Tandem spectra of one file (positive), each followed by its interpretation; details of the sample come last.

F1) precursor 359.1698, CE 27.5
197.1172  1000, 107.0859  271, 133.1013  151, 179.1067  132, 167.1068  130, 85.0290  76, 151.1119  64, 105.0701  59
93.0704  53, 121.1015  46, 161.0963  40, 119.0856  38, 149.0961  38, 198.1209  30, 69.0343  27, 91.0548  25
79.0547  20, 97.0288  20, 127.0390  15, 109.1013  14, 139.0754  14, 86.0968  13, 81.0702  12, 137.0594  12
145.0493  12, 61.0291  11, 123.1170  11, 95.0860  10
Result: Ion C17H27O8+, likely [M+H]+ of C17H26O8; structure open.
Annotated peaks: 197.1172 C11H17O3+; 179.1067 C11H15O2+; 167.1068 C10H15O2+; 161.0963 C11H13O+; 151.1119 C10H15O+; 133.1013 C10H13+; 121.1015 C9H13+; 107.0859 C8H11+; 105.0701 C8H9+; 93.0704 C7H9+; 85.0290 C4H5O2+

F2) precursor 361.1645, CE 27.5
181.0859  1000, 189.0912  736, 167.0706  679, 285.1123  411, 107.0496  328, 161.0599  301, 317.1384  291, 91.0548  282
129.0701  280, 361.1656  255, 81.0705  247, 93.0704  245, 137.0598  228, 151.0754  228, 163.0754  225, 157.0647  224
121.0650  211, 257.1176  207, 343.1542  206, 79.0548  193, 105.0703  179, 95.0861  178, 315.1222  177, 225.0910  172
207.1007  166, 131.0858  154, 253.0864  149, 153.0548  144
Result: Composition C20H25O6+; not identified further.
Annotated peaks: 361.1656 C20H25O6+ (precursor); 343.1542 C20H23O5+; 317.1384 C18H21O5+; 315.1222 C18H19O5+; 285.1123 C17H17O4+; 257.1176 C16H17O3+; 225.0910 C15H13O2+; 189.0912 C12H13O2+; 181.0859 C10H13O3+; 167.0706 C9H11O3+; 163.0754 C10H11O2+; 161.0599 C10H9O2+; 157.0647 C11H9O+; 153.0548 C8H9O3+; 151.0754 C9H11O2+; 137.0598 C8H9O2+; 131.0858 C10H11+; 129.0701 C10H9+; 121.0650 C8H9O+; 107.0496 C7H7O+; 105.0703 C8H9+; 95.0861 C7H11+; 93.0704 C7H9+; 91.0548 C7H7+; 81.0705 C6H9+; 79.0548 C6H7+

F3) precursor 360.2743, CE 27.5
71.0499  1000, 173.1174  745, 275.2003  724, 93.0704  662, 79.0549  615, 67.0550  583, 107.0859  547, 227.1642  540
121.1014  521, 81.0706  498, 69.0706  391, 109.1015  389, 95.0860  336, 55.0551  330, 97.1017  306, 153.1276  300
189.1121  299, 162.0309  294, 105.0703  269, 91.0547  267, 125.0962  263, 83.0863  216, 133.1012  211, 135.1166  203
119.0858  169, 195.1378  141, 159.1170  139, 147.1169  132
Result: Ion C19H38NO5+, likely [M+NH4]+ of C19H34O5; structure open. Likely class: Fatty Acyls.
Annotated peaks: 275.2003 C18H27O2+; 227.1642 C13H23O3+; 195.1378 C12H19O2+; 189.1121 C9H17O4+; 173.1174 C9H17O3+; 159.1170 C12H15+; 153.1276 C10H17O+; 147.1169 C11H15+; 135.1166 C10H15+; 133.1012 C10H13+; 125.0962 C8H13O+; 121.1014 C9H13+; 119.0858 C9H11+; 109.1015 C8H13+; 107.0859 C8H11+; 105.0703 C8H9+; 97.1017 C7H13+; 95.0860 C7H11+; 93.0704 C7H9+; 91.0547 C7H7+; 83.0863 C6H11+; 81.0706 C6H9+; 79.0549 C6H7+; 71.0499 C4H7O+; 69.0706 C5H9+; 67.0550 C5H7+; 55.0551 C4H7+

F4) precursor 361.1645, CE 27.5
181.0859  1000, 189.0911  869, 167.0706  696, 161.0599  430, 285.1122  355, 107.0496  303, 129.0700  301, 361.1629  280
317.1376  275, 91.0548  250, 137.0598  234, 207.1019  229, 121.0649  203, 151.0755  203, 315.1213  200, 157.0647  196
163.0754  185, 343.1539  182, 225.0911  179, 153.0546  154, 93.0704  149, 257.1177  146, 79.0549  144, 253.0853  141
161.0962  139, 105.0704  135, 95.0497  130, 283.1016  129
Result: Composition C20H25O6+; not identified further.
Annotated peaks: 361.1629 C20H25O6+ (precursor); 343.1539 C20H23O5+; 285.1122 C17H17O4+; 257.1177 C16H17O3+; 225.0911 C15H13O2+; 207.1019 C12H15O3+; 189.0911 C12H13O2+; 181.0859 C10H13O3+; 167.0706 C9H11O3+; 163.0754 C10H11O2+; 161.0962 C11H13O+; 161.0599 C10H9O2+; 157.0647 C11H9O+; 153.0546 C8H9O3+; 151.0755 C9H11O2+; 137.0598 C8H9O2+; 129.0700 C10H9+; 121.0649 C8H9O+; 107.0496 C7H7O+; 105.0704 C8H9+; 95.0497 C6H7O+; 93.0704 C7H9+; 91.0548 C7H7+; 79.0549 C6H7+

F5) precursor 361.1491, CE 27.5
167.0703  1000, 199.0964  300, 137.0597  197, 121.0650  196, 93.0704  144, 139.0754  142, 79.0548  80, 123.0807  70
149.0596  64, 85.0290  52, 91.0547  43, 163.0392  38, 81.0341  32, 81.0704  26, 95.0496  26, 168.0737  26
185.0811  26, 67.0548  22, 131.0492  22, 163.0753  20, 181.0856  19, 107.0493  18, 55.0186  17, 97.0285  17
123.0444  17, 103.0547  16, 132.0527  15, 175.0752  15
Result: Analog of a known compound (COC(=O)C1=COC(OC2OC(CO)C(O)C(O)C2O)C2C(C)CC(=O)C12O); mass difference -43.9898, -CO2. Formula C16H24O9, [M+H]+. The scaffold is a hypothesis. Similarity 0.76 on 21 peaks.
Annotated peaks: 199.0964 C10H15O4+; 185.0811 C9H13O4+; 181.0856 C10H13O3+; 167.0703 C9H11O3+; 149.0596 C9H9O2+; 139.0754 C8H11O2+; 137.0597 C8H9O2+; 123.0444 C7H7O2+; 121.0650 C8H9O+; 107.0493 C7H7O+; 103.0547 C8H7+; 97.0285 C5H5O2+; 95.0496 C6H7O+; 93.0704 C7H9+; 91.0547 C7H7+; 85.0290 C4H5O2+; 81.0704 C6H9+; 81.0341 C5H5O+; 79.0548 C6H7+; 67.0548 C5H7+

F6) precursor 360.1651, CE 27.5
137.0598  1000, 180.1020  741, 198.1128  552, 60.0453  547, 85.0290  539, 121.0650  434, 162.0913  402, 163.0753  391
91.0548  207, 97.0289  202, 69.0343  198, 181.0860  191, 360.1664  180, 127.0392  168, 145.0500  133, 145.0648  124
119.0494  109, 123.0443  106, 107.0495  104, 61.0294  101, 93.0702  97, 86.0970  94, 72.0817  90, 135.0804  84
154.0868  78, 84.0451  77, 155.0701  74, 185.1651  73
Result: Composition C16H26NO8+; not identified further.
Annotated peaks: 360.1664 C16H26NO8+ (precursor); 198.1128 C10H16NO3+; 181.0860 C10H13O3+; 180.1020 C10H14NO2+; 163.0753 C10H11O2+; 162.0913 C10H12NO+; 155.0701 C8H11O3+; 154.0868 C8H12NO2+; 145.0648 C10H9O+; 145.0500 C6H9O4+; 137.0598 C8H9O2+; 135.0804 C9H11O+; 127.0392 C6H7O3+; 123.0443 C7H7O2+; 121.0650 C8H9O+; 119.0494 C8H7O+; 107.0495 C7H7O+; 97.0289 C5H5O2+; 93.0702 C7H9+; 91.0548 C7H7+; 86.0970 C5H12N+; 85.0290 C4H5O2+; 84.0451 C4H6NO+; 72.0817 C4H10N+; 69.0343 C4H5O+; 61.0294 C2H5O2+; 60.0453 C2H6NO+

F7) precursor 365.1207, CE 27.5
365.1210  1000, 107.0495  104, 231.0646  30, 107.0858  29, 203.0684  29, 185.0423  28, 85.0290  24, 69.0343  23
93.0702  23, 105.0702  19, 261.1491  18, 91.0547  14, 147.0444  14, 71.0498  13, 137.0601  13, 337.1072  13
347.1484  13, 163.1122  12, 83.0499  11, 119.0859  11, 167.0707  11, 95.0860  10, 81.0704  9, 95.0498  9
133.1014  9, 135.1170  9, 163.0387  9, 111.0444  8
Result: Ion C16H22NaO8+, likely [M+Na]+ of C16H22O8; structure open.
Annotated peaks: 365.1210 C16H22NaO8+ (precursor); 231.0646 C13H11O4+; 203.0684 C10H12NaO3+; 185.0423 C6H10NaO5+; 167.0707 C9H11O3+; 163.1122 C11H15O+; 163.0387 C9H7O3+; 147.0444 C9H7O2+; 137.0601 C8H9O2+; 135.1170 C10H15+; 133.1014 C10H13+; 119.0859 C9H11+; 111.0444 C6H7O2+; 107.0858 C8H11+; 107.0495 C7H7O+; 105.0702 C8H9+; 95.0860 C7H11+; 95.0498 C6H7O+; 93.0702 C7H9+; 91.0547 C7H7+; 85.0290 C4H5O2+; 83.0499 C5H7O+; 81.0704 C6H9+; 71.0498 C4H7O+; 69.0343 C4H5O+
Chance of each structure for C16H22O8 [M+Na]+: COc1cc(C2OC3C(OC2C)OC(CO)C(O)C3O)ccc1O: 0.06; COC(=O)CCc1ccc(OC2OC(CO)C(O)C(O)C2O)cc1: 0.04; Sphalleroside A, C=CCc1cc(O)c(OC)c(OC2OC(CO)C(O)C(O)C2O)c1: 0.04; Myzodendrone, CC(=O)CCc1ccc(O)c(OC2OC(CO)C(O)C(O)C2O)c1: 0.04; something else: 0.82

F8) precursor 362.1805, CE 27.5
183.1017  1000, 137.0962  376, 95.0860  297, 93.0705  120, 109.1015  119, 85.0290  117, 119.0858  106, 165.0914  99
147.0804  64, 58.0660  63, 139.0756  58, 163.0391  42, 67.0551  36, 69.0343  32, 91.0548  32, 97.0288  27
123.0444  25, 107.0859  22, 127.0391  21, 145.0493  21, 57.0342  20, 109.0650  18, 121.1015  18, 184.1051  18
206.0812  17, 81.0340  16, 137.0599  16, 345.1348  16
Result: Ion C16H28NO8+, likely [M+NH4]+ of C16H24O8; structure open.
Annotated peaks: 183.1017 C10H15O3+; 165.0914 C10H13O2+; 163.0391 C9H7O3+; 147.0804 C10H11O+; 139.0756 C8H11O2+; 137.0962 C9H13O+; 119.0858 C9H11+; 109.1015 C8H13+; 95.0860 C7H11+; 93.0705 C7H9+; 85.0290 C4H5O2+

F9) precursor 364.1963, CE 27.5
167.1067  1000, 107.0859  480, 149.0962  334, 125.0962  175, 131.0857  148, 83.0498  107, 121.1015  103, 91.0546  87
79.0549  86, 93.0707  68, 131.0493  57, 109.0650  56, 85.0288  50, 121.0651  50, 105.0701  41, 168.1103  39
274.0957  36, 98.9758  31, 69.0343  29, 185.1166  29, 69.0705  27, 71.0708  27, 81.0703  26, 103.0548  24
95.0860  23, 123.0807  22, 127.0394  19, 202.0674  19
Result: Ion C16H30NO8+, likely [M+NH4]+ of C16H26O8; structure open.
Annotated peaks: 167.1067 C10H15O2+; 149.0962 C10H13O+; 131.0857 C10H11+; 131.0493 C9H7O+; 125.0962 C8H13O+; 121.1015 C9H13+; 121.0651 C8H9O+; 109.0650 C7H9O+; 107.0859 C8H11+; 105.0701 C8H9+; 93.0707 C7H9+; 91.0546 C7H7+; 85.0288 C4H5O2+; 83.0498 C5H7O+; 79.0549 C6H7+

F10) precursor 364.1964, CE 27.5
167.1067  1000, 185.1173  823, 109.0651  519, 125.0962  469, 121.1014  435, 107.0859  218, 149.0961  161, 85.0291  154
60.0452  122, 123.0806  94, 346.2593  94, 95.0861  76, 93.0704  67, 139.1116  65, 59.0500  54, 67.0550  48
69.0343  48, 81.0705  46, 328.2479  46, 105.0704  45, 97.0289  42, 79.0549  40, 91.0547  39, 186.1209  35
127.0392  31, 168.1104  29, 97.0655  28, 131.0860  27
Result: Composition C16H30NO8+; not identified further.
Annotated peaks: 185.1173 C10H17O3+; 167.1067 C10H15O2+; 149.0961 C10H13O+; 139.1116 C9H15O+; 125.0962 C8H13O+; 123.0806 C8H11O+; 121.1014 C9H13+; 109.0651 C7H9O+; 107.0859 C8H11+; 105.0704 C8H9+; 97.0289 C5H5O2+; 95.0861 C7H11+; 93.0704 C7H9+; 85.0291 C4H5O2+; 81.0705 C6H9+; 79.0549 C6H7+; 69.0343 C4H5O+; 67.0550 C5H7+; 59.0500 C3H7O+

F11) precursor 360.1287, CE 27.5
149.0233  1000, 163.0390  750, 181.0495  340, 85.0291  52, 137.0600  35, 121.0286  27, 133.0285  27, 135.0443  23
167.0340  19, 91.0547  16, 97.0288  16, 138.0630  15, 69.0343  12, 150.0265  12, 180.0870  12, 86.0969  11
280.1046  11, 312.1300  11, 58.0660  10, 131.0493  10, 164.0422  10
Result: Ion C15H22NO9+, likely [M+NH4]+ of C15H18O9; structure open. Likely class: Organooxygen compounds.
Annotated peaks: 181.0495 C9H9O4+; 163.0390 C9H7O3+; 149.0233 C8H5O3+; 85.0291 C4H5O2+
Chance of each structure for C15H18O9 [M+NH4]+: COC(=O)c1ccccc1C(=O)OC1OC(CO)C(O)C(O)C1O (in silico): 0.15; something else: 0.85

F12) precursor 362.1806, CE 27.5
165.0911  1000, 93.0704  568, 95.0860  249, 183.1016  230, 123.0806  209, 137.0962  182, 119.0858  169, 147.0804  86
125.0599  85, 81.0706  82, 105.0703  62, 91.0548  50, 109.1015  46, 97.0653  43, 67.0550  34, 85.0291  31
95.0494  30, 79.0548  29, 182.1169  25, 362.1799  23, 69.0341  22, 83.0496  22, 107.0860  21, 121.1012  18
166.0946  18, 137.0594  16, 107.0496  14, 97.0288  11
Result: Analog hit: [(2S,3R,4S,5S,6R)-3,4,5-trihydroxy-6-(hydroxymethyl)oxan-2-yl] (2E,6E)-8-hydroxy-2,6-dimethylocta-2,6-dienoate | CC(=CCO)CCC=C(C)C(=O)OC1OC(CO)C(O)C(O)C1O | [M+NH4]+ | delta -2.0157 | -H2. Ion C16H28NO8+, neutral C16H24O8. The link is tentative. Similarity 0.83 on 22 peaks.
Annotated peaks: 362.1799 C16H28NO8+ (precursor); 183.1016 C10H15O3+; 165.0911 C10H13O2+; 147.0804 C10H11O+; 137.0962 C9H13O+; 125.0599 C7H9O2+; 123.0806 C8H11O+; 121.1012 C9H13+; 119.0858 C9H11+; 107.0860 C8H11+; 105.0703 C8H9+; 97.0653 C6H9O+; 97.0288 C5H5O2+; 95.0860 C7H11+; 95.0494 C6H7O+; 93.0704 C7H9+; 91.0548 C7H7+; 85.0291 C4H5O2+; 81.0706 C6H9+; 79.0548 C6H7+; 69.0341 C4H5O+; 67.0550 C5H7+

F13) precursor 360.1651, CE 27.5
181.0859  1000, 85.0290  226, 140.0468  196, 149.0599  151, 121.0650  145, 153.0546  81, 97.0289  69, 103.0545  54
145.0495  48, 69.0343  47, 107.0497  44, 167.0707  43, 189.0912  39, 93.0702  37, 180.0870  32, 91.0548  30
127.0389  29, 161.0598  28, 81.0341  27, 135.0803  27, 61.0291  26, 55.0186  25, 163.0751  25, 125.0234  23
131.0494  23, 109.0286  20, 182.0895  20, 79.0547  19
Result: Ion C16H26NO8+, likely [M+NH4]+ of C16H22O8; structure open. Likely class: Organooxygen compounds.
Annotated peaks: 181.0859 C10H13O3+; 167.0707 C9H11O3+; 153.0546 C8H9O3+; 149.0599 C9H9O2+; 145.0495 C6H9O4+; 140.0468 C7H8O3+•; 121.0650 C8H9O+; 107.0497 C7H7O+; 103.0545 C8H7+; 97.0289 C5H5O2+; 85.0290 C4H5O2+; 69.0343 C4H5O+

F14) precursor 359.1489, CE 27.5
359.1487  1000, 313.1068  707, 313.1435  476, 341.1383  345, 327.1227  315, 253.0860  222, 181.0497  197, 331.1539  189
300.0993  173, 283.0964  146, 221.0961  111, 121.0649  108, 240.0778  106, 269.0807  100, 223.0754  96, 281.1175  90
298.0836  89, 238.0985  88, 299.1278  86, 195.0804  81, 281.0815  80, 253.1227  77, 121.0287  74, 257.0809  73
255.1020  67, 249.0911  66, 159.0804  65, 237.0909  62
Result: Ion C20H23O6+, likely [M+H]+ of C20H22O6; structure open. Likely class: 2-arylbenzofuran flavonoids.
Annotated peaks: 359.1487 C20H23O6+ (precursor); 341.1383 C20H21O5+; 331.1539 C19H23O5+; 327.1227 C19H19O5+; 313.1435 C19H21O4+; 313.1068 C18H17O5+; 300.0993 C17H16O5+•; 299.1278 C18H19O4+; 298.0836 C17H14O5+•; 283.0964 C17H15O4+; 281.1175 C18H17O3+; 281.0815 C17H13O4+; 269.0807 C16H13O4+; 257.0809 C15H13O4+; 255.1020 C16H15O3+; 253.1227 C17H17O2+; 253.0860 C16H13O3+; 249.0911 C17H13O2+; 240.0778 C15H12O3+•; 238.0985 C16H14O2+•; 237.0909 C16H13O2+; 223.0754 C15H11O2+; 221.0961 C16H13O+; 195.0804 C14H11O+; 181.0497 C9H9O4+; 159.0804 C11H11O+; 121.0649 C8H9O+; 121.0287 C7H5O2+
Chance of each structure for C20H22O6 [M+H]+: COc1cc(-c2cc3cc(CCCO)cc(OC)c3o2)cc(OC)c1O: 0.44; something else: 0.56

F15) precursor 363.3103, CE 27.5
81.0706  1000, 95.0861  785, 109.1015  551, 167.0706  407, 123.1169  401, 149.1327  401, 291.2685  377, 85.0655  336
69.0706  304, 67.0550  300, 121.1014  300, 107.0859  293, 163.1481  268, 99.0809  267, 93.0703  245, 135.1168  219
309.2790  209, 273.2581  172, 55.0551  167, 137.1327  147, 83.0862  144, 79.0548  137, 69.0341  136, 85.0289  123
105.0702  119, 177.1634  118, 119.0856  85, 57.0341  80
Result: Ion C20H43O5+, likely [M+H]+ of C20H42O5; structure open.
Annotated peaks: 309.2790 C20H37O2+; 291.2685 C20H35O+; 273.2581 C20H33+; 177.1634 C13H21+; 163.1481 C12H19+; 149.1327 C11H17+; 137.1327 C10H17+; 135.1168 C10H15+; 123.1169 C9H15+; 121.1014 C9H13+; 119.0856 C9H11+; 109.1015 C8H13+; 107.0859 C8H11+; 105.0702 C8H9+; 99.0809 C6H11O+; 95.0861 C7H11+; 93.0703 C7H9+; 85.0655 C5H9O+; 85.0289 C4H5O2+; 83.0862 C6H11+; 81.0706 C6H9+; 79.0548 C6H7+; 69.0706 C5H9+; 69.0341 C4H5O+; 67.0550 C5H7+; 57.0341 C3H5O+; 55.0551 C4H7+

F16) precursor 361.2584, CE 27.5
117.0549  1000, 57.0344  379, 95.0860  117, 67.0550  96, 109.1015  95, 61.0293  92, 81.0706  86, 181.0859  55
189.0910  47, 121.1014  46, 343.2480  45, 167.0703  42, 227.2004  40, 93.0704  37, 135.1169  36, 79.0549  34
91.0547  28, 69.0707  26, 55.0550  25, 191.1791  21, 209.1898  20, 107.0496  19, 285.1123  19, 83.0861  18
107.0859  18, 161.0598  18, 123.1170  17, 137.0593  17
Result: Ion C19H37O6+, likely [M+H]+ of C19H36O6; structure open.
Annotated peaks: 343.2480 C19H35O5+; 227.2004 C14H27O2+; 189.0910 C12H13O2+; 181.0859 C10H13O3+; 167.0703 C9H11O3+; 121.1014 C9H13+; 117.0549 C5H9O3+; 109.1015 C8H13+; 95.0860 C7H11+; 81.0706 C6H9+; 67.0550 C5H7+; 61.0293 C2H5O2+; 57.0344 C3H5O+

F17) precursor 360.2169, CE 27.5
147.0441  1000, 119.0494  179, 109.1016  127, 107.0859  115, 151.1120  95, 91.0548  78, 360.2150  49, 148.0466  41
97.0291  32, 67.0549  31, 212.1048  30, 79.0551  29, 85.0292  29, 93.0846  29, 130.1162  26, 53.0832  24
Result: Composition C21H30NO4+; not identified further. Likely class: Cinnamic acids and derivatives.
Annotated peaks: 360.2150 C21H30NO4+ (precursor); 151.1120 C10H15O+; 147.0441 C9H7O2+; 119.0494 C8H7O+; 109.1016 C8H13+; 107.0859 C8H11+; 91.0548 C7H7+

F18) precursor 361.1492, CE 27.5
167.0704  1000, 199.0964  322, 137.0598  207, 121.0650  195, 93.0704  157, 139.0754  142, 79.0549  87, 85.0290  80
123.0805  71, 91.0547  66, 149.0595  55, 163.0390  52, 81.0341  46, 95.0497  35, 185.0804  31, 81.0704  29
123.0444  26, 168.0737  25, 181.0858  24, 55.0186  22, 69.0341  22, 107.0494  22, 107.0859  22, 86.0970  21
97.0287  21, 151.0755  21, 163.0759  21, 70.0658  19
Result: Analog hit: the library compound | COC(=O)C1=COC(OC2OC(CO)C(O)C(O)C2O)C2C(C)CC(=O)C12O | [M+H]+ | delta -43.9898 | -CO2. So [M+H]+ of C16H24O9. The formula is firmer than the structure. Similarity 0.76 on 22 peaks.
Annotated peaks: 199.0964 C10H15O4+; 185.0804 C9H13O4+; 181.0858 C10H13O3+; 167.0704 C9H11O3+; 149.0595 C9H9O2+; 139.0754 C8H11O2+; 137.0598 C8H9O2+; 123.0444 C7H7O2+; 121.0650 C8H9O+; 107.0494 C7H7O+; 97.0287 C5H5O2+; 95.0497 C6H7O+; 93.0704 C7H9+; 91.0547 C7H7+; 85.0290 C4H5O2+; 81.0704 C6H9+; 81.0341 C5H5O+; 79.0549 C6H7+; 69.0341 C4H5O+

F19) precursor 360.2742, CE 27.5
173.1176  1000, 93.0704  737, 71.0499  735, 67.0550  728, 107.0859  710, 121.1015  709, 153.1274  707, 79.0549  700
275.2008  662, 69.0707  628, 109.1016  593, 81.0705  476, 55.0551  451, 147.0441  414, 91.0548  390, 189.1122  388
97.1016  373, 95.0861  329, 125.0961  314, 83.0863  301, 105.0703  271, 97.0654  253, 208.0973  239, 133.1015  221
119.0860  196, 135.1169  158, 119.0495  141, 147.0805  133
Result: Ion C19H38NO5+, likely [M+NH4]+ of C19H34O5; structure open. Likely class: Fatty Acyls.
Annotated peaks: 275.2008 C18H27O2+; 189.1122 C9H17O4+; 173.1176 C9H17O3+; 153.1274 C10H17O+; 147.0805 C10H11O+; 147.0441 C9H7O2+; 135.1169 C10H15+; 133.1015 C10H13+; 125.0961 C8H13O+; 121.1015 C9H13+; 119.0860 C9H11+; 119.0495 C8H7O+; 109.1016 C8H13+; 107.0859 C8H11+; 105.0703 C8H9+; 97.1016 C7H13+; 97.0654 C6H9O+; 95.0861 C7H11+; 93.0704 C7H9+; 91.0548 C7H7+; 83.0863 C6H11+; 81.0705 C6H9+; 79.0549 C6H7+; 71.0499 C4H7O+; 69.0707 C5H9+; 67.0550 C5H7+; 55.0551 C4H7+

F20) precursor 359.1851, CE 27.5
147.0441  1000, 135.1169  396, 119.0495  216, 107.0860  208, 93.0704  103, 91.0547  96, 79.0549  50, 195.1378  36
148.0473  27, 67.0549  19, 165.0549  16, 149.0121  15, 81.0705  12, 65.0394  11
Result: Composition C21H27O5+; not identified further. Likely class: Cinnamic acids and derivatives.
Annotated peaks: 147.0441 C9H7O2+; 135.1169 C10H15+; 119.0495 C8H7O+; 107.0860 C8H11+; 93.0704 C7H9+; 91.0547 C7H7+; 79.0549 C6H7+

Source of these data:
Species named by the depositors: Michelia maudiae
Instrument: Q Exactive
Study: Reference metabolome of Michelia maudiae, several tissues, redundant spectra removed
